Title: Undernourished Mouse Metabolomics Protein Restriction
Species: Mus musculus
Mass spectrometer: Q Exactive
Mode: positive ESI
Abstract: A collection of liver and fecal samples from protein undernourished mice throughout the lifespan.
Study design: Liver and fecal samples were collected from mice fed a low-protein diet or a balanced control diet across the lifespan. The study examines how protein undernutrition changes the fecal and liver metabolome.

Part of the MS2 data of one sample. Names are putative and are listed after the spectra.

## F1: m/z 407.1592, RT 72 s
strong (>30%): 56.0497 [C3H6N+] 83.0603 [C4H7N2+] 84.0443 [C4H6NO+] 102.0548 [C4H8NO2+] 148.0604 [C5H10NO4+] 167.0815 [C8H11N2O2+] 389.1487 [C15H25N4O6S+ (H2O lost)]
medium (5-30%): 61.0109 [C2H5S+] 69.0389 78.0162 86.0965 [C5H12N+] 101.0706 [C4H9N2O+] 104.0527 [C4H10NS+] 122.0599 [C7H8NO+] 130.0498 [C5H8NO3+] 141.9449 166.0976 [C8H12N3O+] 184.1082 [C8H14N3O2+] 214.1007 [C9H16N3OS+] 215.0846 [C9H15N2O2S+] 232.1108 [C9H18N3O2S+] 240.9171 242.0955 [C10H16N3O2S+] 243.0789 [C10H15N2O3S+] 260.1063 [C10H18N3O3S+] 398.0024
## F2: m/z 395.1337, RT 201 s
strong (>30%): 137.0233 [C7H5O3+] 137.0596 [C8H9O2+]
medium (5-30%): 65.0385 [C5H5+] 70.0652 91.0540 [C7H7+] 93.0334 [C6H5O+] 107.0492 [C7H7O+] 111.0440 [C6H7O2+] 119.1023 120.0807 123.0440 [C7H7O2+] 125.0596 [C7H9O2+] 133.0283 [C8H5O2+] 135.0438 [C8H7O2+] 139.0384 [C7H7O3+] 147.0439 [C9H7O2+] 149.0600 [C9H9O2+] 151.0388 [C8H7O3+] 153.0544 [C8H9O3+] 161.0596 [C10H9O2+] 163.0383 [C9H7O3+] 164.0458 165.0540 [C9H9O3+] 181.0495 [C9H9O4+] 182.0568 183.9578 195.0649 [C10H11O4+] 221.0804 [C12H13O4+] 275.0972 300.3458 359.1141
weak (<5%): 89.8905 339.3785
## F3: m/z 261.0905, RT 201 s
strong (>30%): 84.0443 [C4H6NO+] 104.0530 [C4H10NS+] 150.0582 [C5H12NO2S+] 167.0813 [C8H11N2O2+ (C2H6O2S lost)] 213.0863 [C9H13N2O4+ (CH4S lost)]
medium (5-30%): 56.0497 61.0109 86.0961 [C5H12N+] 105.0171 133.0319 [C5H9O2S+] 195.9855 196.8388 261.0901 [C10H17N2O4S+ precursor]
## F4: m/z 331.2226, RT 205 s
strong (>30%): 84.0807 [C5H10N+] 130.0861 [C6H12NO2+] 331.2222 [C16H31N2O5+ precursor]
medium (5-30%): 86.0963 [C5H12N+] 123.0445 [C7H7O2+] 268.1907 [C15H26NO3+ (CH5NO2 lost)] 313.1064
weak (<5%): 55.0161 105.0696 132.1017 [C6H14NO2+] 299.1554
## F5: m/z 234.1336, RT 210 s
strong (>30%): 90.0549 [C3H8NO2+] 234.1333 [C10H20NO5+ precursor]
medium (5-30%): 55.0544 [C4H7+] 59.0492 [C3H7O+] 72.0444 [C3H6NO+] 81.0697 [C6H9+] 83.0854 [C6H11+] 88.0214 95.8783 97.0647 [C6H9O+] 98.0235 [C4H4NO2+] 99.0805 [C6H11O+] 109.0649 [C7H9O+] 111.0805 116.0341 [C4H6NO3+] 128.0705 138.0912 [C8H12NO+ (C2H8O4 lost)] 188.1976 198.1121 [C10H16NO3+ (2 H2O lost)] 216.1231 [C10H18NO4+ (H2O lost)]
weak (<5%): 70.0287 [C3H4NO+]
## F6: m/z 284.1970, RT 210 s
strong (>30%): 110.0713 [C5H8N3+] 284.1964 [C14H26N3O3+ precursor]
medium (5-30%): 69.0698 [C5H9+] 83.0603 [C4H7N2+] 93.0446 [C5H5N2+] 95.0602 [C5H7N2+] 99.0440 [C5H7O2+] 156.0763 [C6H10N3O2+] 238.1909 [C13H24N3O+ (CH2O2 lost)]
weak (<5%): 55.0545 73.0283 112.0867 117.0546 147.0585 161.0811 249.1333
## F7: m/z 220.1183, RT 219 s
strong (>30%): 139.0754 [C8H11O2+ (CH7NO3 lost)] 167.0702 [C9H11O3+ (2 H2O + NH3 lost)]
medium (5-30%): 55.0180 [C3H3O+] 55.9893 66.0386 82.0019 83.0853 [C6H11+] 93.0698 [C7H9+] 97.0646 [C6H9O+] 111.0804 [C7H11O+] 121.0653 [C8H9O+ (CH9NO4 lost)] 121.1011 167.1074 185.0806 [C9H13O4+ (H2O + NH3 lost)] 191.1874
## F8: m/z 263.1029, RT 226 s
strong (>30%): 116.0706 [C5H10NO2+] 120.0807 [C8H10N+] 130.0652 [C9H8N+] 157.0760 [C10H9N2+] 158.0602 [C10H8NO+] 175.0866 [C10H11N2O+ (C3H4O3 lost)]
medium (5-30%): 70.0651 [C4H8N+] 132.0440 [C8H6NO+] 171.9724 203.0812 [C11H11N2O2+ (C2H4O2 lost)] 221.0917 [C11H13N2O3+ (C2H2O lost)] 245.0915 [C13H13N2O3+ (H2O lost)] 263.1033 [C13H15N2O4+ precursor]
weak (<5%): 120.9378 128.9881
## F9: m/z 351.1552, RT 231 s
strong (>30%): 242.1171 [C15H16NO2+] 287.1385 [C16H19N2O3+ (CH2O2 + H2O lost)] 305.1492 [C16H21N2O4+ (CH2O2 lost)] 351.1545 [C17H23N2O6+ precursor]
medium (5-30%): 84.0806 [C5H10N+] 86.0964 [C5H12N+] 148.0761 [C9H10NO+] 166.0862 [C9H12NO2+] 184.1113 [C13H14N+] 190.0865 [C11H12NO2+] 194.0809 [C10H12NO3+] 204.0640 213.1154 214.1233 [C14H16NO+] 218.0804 [C12H12NO3+] 222.0770 241.1334 [C15H17N2O+] 242.0808 [C14H12NO3+] 244.0960 [C14H14NO3+] 259.1434 [C15H19N2O2+ (C2H4O4 lost)] 260.0916 [C14H14NO4+ (C3H9NO2 lost)] 260.1275 [C15H18NO3+ (C2H5NO3 lost)] 270.1143 333.1431 [C17H21N2O5+ (H2O lost)]
weak (<5%): 56.0498 70.0651 [C4H8N+] 82.0649 [C5H8N+] 143.0825 159.8091 183.1041 212.1064 302.7197 321.8742
## F10: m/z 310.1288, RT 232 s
strong (>30%): 173.0593 [C11H9O2+] 215.0700 [C13H11O3+ (C2H9NO3 lost)] 233.0806 [C13H13O4+ (C2H7NO2 lost)] 257.0801 [C15H13O4+ (2 H2O + NH3 lost)] 275.0909 [C15H15O5+ (H2O + NH3 lost)]
medium (5-30%): 81.0699 145.0647 [C10H9O+] 187.0746 [C12H11O2+] 229.0859 [C14H13O3+ (CH7NO3 lost)] 233.1041 247.0961 264.0863 293.1021 [C15H17O6+ (NH3 lost)] 310.1259 [C15H20NO6+ precursor]
weak (<5%): 82.0869 112.8468 159.0797 161.0594 [C10H9O2+] 167.8286 177.0910 189.0552 [C11H9O3+] 201.0532
## F11: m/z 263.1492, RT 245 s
strong (>30%): 81.0697 [C6H9+] 93.0697 [C7H9+] 107.0854 [C8H11+] 121.1012 [C9H13+] 163.1115 [C11H15O+] 181.1221 [C11H17O2+ (CH6O4 lost)] 191.1065 [C12H15O2+ (H8O4 lost)] 209.1169 [C12H17O3+ (3 H2O lost)] 227.1276 [C12H19O4+ (2 H2O lost)]
medium (5-30%): 67.0543 [C5H7+] 69.0336 [C4H5O+] 69.0698 [C5H9+] 71.0491 [C4H7O+] 79.0540 [C6H7+] 85.0646 [C5H9O+] 91.0541 [C7H7+] 95.0491 [C6H7O+] 95.0853 [C7H11+] 99.0440 [C5H7O2+] 105.0700 [C8H9+] 109.0646 [C7H9O+] 113.0596 [C6H9O2+] 119.0855 [C9H11+] 121.0649 [C8H9O+] 123.0806 [C8H11O+] 135.0804 [C9H11O+] 135.1166 [C10H15+] 145.1012 [C11H13+] 147.1168 [C11H15+] 149.0958 [C10H13O+] 153.0909 [C9H13O2+] 167.1063 [C10H15O2+ (C2H8O4 lost)] 169.0858 [C9H13O3+ (C3H10O3 lost)] 185.1170 [C10H17O3+ (C2H6O3 lost)] 199.1322 [C11H19O3+ (CH2O2 + H2O lost)] 245.1361
## F12: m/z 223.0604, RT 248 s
strong (>30%): 205.0494 [C11H9O4+ (H2O lost)] 223.0598 [C11H11O5+ precursor]
medium (5-30%): 79.0541 [C6H7+] 103.0543 [C8H7+] 133.0648 [C9H9O+ (C2H2O4 lost)] 147.0442 [C9H7O2+ (C2H4O3 lost)] 149.0234 [C8H5O3+ (C3H6O2 lost)]
weak (<5%): 58.0652 81.0696 83.8732 93.0697 [C7H9+] 95.0490 [C6H7O+] 105.0699 [C8H9+] 119.0487 [C8H7O+] 121.0649 [C8H9O+] 165.0543 [C9H9O3+ (C2H2O2 lost)] 177.0542 [C10H9O3+ (CH2O2 lost)]
## F13: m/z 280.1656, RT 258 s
strong (>30%): 235.1074 [C12H15N2O3+ (C2H7N lost)]
medium (5-30%): 147.0916 [C9H11N2+] 189.1017 [C11H13N2O+ (C3H9NO2 lost)] 191.0813 [C10H11N2O2+ (C4H11NO lost)] 217.0969 [C12H13N2O2+ (C2H9NO lost)]
weak (<5%): 161.1070 173.0705 220.0597
## F14: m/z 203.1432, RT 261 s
strong (>30%): 119.0855 [C9H11+ (C5H8O lost)] 159.1167 [C12H15+ (C2H4O lost)]
medium (5-30%): 131.0855 [C10H11+ (C4H8O lost)] 144.0931 [C11H12+•] 203.1429 [C14H19O+ precursor]
weak (<5%): 69.0699 91.0541 105.0698 [C8H9+ (C6H10O lost)] 117.0698 129.0696 157.1009
## F15: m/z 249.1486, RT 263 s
strong (>30%): 105.0698 [C8H9+] 119.0853 [C9H11+] 161.1324 [C12H17+ (C3H4O3 lost)] 163.1119 [C11H15O+ (C4H6O2 lost)] 189.1271 [C13H17O+ (C2H4O2 lost)] 203.1428 [C14H19O+ (CH2O2 lost)] 231.1377 [C15H19O2+ (H2O lost)] 249.1470 [C15H21O3+ precursor]
medium (5-30%): 55.0544 [C4H7+] 79.0541 [C6H7+] 81.0697 [C6H9+] 86.0964 91.0539 [C7H7+] 93.0696 [C7H9+] 95.0854 [C7H11+] 107.0854 [C8H11+] 113.0958 [C7H13O+] 121.0646 [C8H9O+] 121.1006 [C9H13+] 125.0586 129.0691 [C10H9+] 131.0851 [C10H11+] 133.0648 [C9H9O+] 133.1010 [C10H13+] 143.0850 [C11H11+] 145.1014 [C11H13+] 147.0805 [C10H11O+] 157.1012 [C12H13+ (C3H8O3 lost)] 159.1164 [C12H15+ (C3H6O3 lost)] 171.1169 [C13H15+ (C2H6O3 lost)] 175.1473 [C13H19+ (C2H2O3 lost)] 185.1323 [C14H17+ (CH2O2 + H2O lost)] 187.1483 [C14H19+ (CH2O3 lost)] 205.1577 [C14H21O+ (CO2 lost)] 221.1533 [C14H21O2+ (CO lost)]
weak (<5%): 55.0790
## F16: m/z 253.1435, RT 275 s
strong (>30%): 81.0697 [C6H9+] 93.0698 [C7H9+] 121.0647 [C8H9O+] 147.1165 [C11H15+] 217.1219 [C14H17O2+ (2 H2O lost)] 235.1328 [C14H19O3+ (H2O lost)] 253.1435 [C14H21O4+ precursor]
medium (5-30%): 55.0180 [C3H3O+] 55.0544 [C4H7+] 67.0543 [C5H7+] 69.0700 [C5H9+] 79.0540 [C6H7+] 85.0647 [C5H9O+] 91.0540 [C7H7+] 95.0493 [C6H7O+] 95.0855 [C7H11+] 97.0646 [C6H9O+] 99.0437 [C5H7O2+] 105.0699 [C8H9+] 107.0494 [C7H7O+] 107.0854 [C8H11+] 109.0648 [C7H9O+] 119.0854 [C9H11+] 123.0806 [C8H11O+] 127.0754 [C7H11O2+] 133.1006 [C10H13+] 135.0798 [C9H11O+] 139.0750 [C8H11O2+] 157.1000 161.1323 [C12H17+ (C2H4O4 lost)] 171.1169 [C13H15+ (CH6O4 lost)] 175.1114 [C12H15O+ (C2H6O3 lost)] 189.1270 [C13H17O+ (CH2O2 + H2O lost)] 193.1220 [C12H17O2+ (C2H4O2 lost)] 199.1115 [C14H15O+ (3 H2O lost)] 207.1384 [C13H19O2+ (CH2O2 lost)]
## F17: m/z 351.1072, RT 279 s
strong (>30%): 111.0439 [C6H7O2+] 139.0388 [C7H7O3+] 193.0493 [C10H9O4+] 259.0582 287.0546 [C15H11O6+ (C2H8O2 lost)] 319.0799 [C16H15O7+ (CH4O lost)]
medium (5-30%): 68.9971 [C3HO2+] 83.0487 [C5H7O+] 85.0279 [C4H5O2+] 86.0966 93.0697 [C7H9+] 109.0280 [C6H5O2+] 113.0232 [C5H5O3+] 123.0444 [C7H7O2+] 128.0466 137.0593 [C8H9O2+] 141.0545 [C7H9O3+] 143.0701 [C7H11O3+] 169.0493 [C8H9O4+] 171.0651 [C8H11O4+] 175.0386 [C10H7O3+] 199.0378 207.0649 [C11H11O4+] 217.0494 [C12H9O4+] 223.0602 [C11H11O5+] 231.0648 [C13H11O4+] 233.0418 249.0745 [C13H13O5+] 258.0518 [C14H10O5+•] 260.0934 273.0759 [C15H13O5+ (C2H6O3 lost)] 277.0699 [C14H13O6+ (C3H6O2 lost)] 291.0844 301.0709 [C16H13O6+ (CH6O2 lost)] 333.0954 [C17H17O7+ (H2O lost)] 351.1078 [C17H19O8+ precursor]
## F18: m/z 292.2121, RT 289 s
strong (>30%): 67.0543 [C5H7+] 71.0491 [C4H7O+] 93.0697 [C7H9+] 95.0855 [C7H11+] 99.0440 [C5H7O2+] 111.0803 [C7H11O+] 123.0804 [C8H11O+] 139.0752 [C8H11O2+] 157.0862 [C8H13O3+] 221.1540 [C14H21O2+ (H9NO3 lost)]
medium (5-30%): 55.0544 [C4H7+] 57.0337 [C3H5O+] 69.0698 [C5H9+] 71.0855 [C5H11+] 79.0542 [C6H7+] 81.0333 [C5H5O+] 81.0698 [C6H9+] 83.0855 [C6H11+] 87.0440 [C4H7O2+] 91.0541 [C7H7+] 95.0489 [C6H7O+] 97.0646 [C6H9O+] 99.0805 [C6H11O+] 107.0490 [C7H7O+] 107.0859 [C8H11+] 109.0647 [C7H9O+] 109.1010 [C8H13+] 113.0600 [C6H9O2+] 115.0388 [C5H7O3+] 117.0545 [C5H9O3+] 121.0646 [C8H9O+] 141.0908 [C8H13O2+] 155.1066 [C9H15O2+] 175.1488 [C13H19+] 195.1371 [C12H19O2+ (C2H11NO3 lost)] 239.1639 [C14H23O3+ (2 H2O + NH3 lost)]

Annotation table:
F1 (407.1592): C15H27N4O7S+; most likely C15H26N4O7S as [M+H]+. No structure assigned.
Structure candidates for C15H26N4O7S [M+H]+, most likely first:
  Gln-Met-Glu, CSCCC(NC(=O)C(N)CCC(N)=O)C(=O)NC(CCC(=O)O)C(=O)O: 0.47
  something else: 0.53
F2 (395.1337): Ion formula C19H23O9+; adduct and structure open. Estimated probability 0.99.
F3 (261.0905): Formula C10H16N2O4S, ion [M+H]+. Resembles PyroGlu-Met (CSCCC(NC(=O)C1CCC(=O)N1)C(=O)O) but not peak for peak; possibly an isomer.
F4 (331.2226): C16H31N2O5+; most likely C16H30N2O5 as [M+H]+. No structure assigned. Likely class: Carboxylic acids and derivatives. Estimated probability 0.95.
Structure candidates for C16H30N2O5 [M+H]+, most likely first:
  NC(CCCCNC(=O)CCCCCCCCC(=O)O)C(=O)O (in silico): 0.12
  NCCCCC(NC(=O)CCCCCCCCC(=O)O)C(=O)O (in silico): 0.07
  something else: 0.81
F5 (234.1336): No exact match. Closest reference: pantothenic acid, CC(C)(CO)C(O)C(=O)NCCC(=O)O ([M+H]+ 220.1179), shifted by +14.0157 (+CH2). So [M+H]+ of C10H19NO5. The link is tentative.
F6 (284.1970): C14H26N3O3+; most likely C14H25N3O3 as [M+H]+. No structure assigned.
F7 (220.1183): C9H18NO5+; most likely C9H14O5 as [M+NH4]+. No structure assigned.
Structure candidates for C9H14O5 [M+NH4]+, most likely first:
  5-oxononanedioic acid, O=C(O)CCCC(=O)CCCC(=O)O: 0.06
  4-oxononanedioic acid, O=C(O)CCCCC(=O)CCC(=O)O: 0.05
  something else: 0.89
F8 (263.1029): C13H15N2O4+; most likely C13H14N2O4 as [M+H]+. No structure assigned. Estimated probability 0.71.
Structure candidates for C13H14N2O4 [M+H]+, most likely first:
  CC(=O)N1C(C(=O)O)CC2(O)c3ccccc3NC12: 0.16
  something else: 0.84
F9 (351.1552): C17H23N2O6+; most likely C17H22N2O6 as [M+H]+. No structure assigned. Likely class: Carboxylic acids and derivatives. Estimated probability 0.82.
F10 (310.1288): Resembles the [M+NH4]+ spectrum of 8-hydroxy-3-(4-oxopentyl)-3,4-dihydroisochromen-1-one (CC(=O)CCCC1Cc2cccc(O)c2C(=O)O1, m/z 266.1387); the precursor differs by +CO2. Formula C15H16O6, [M+NH4]+. The link is tentative.
F11 (263.1492): C12H23O6+; most likely C12H22O6 as [M+H]+. No structure assigned.
F12 (223.0604): C11H11O5+; most likely C11H10O5 as [M+H]+. No structure assigned. Estimated probability 0.91.
F13 (280.1656): Ion formula probably C14H22N3O3+.
F14 (203.1432): Ion formula C14H19O+; adduct and structure open. Estimated probability 0.99.
F15 (249.1486): Ion formula C15H21O3+; adduct and structure open.
F16 (253.1435): Ion formula C14H21O4+; adduct and structure open. Estimated probability 1.00.
F17 (351.1072): Ion formula C17H19O8+; adduct and structure open.
F18 (292.2121): C14H30NO5+; most likely C14H26O5 as [M+NH4]+. No structure assigned.
Structure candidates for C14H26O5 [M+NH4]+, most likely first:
  CCCCCC(O)C1CC(O)C(CCCC(=O)O)O1: 0.14
  something else: 0.86
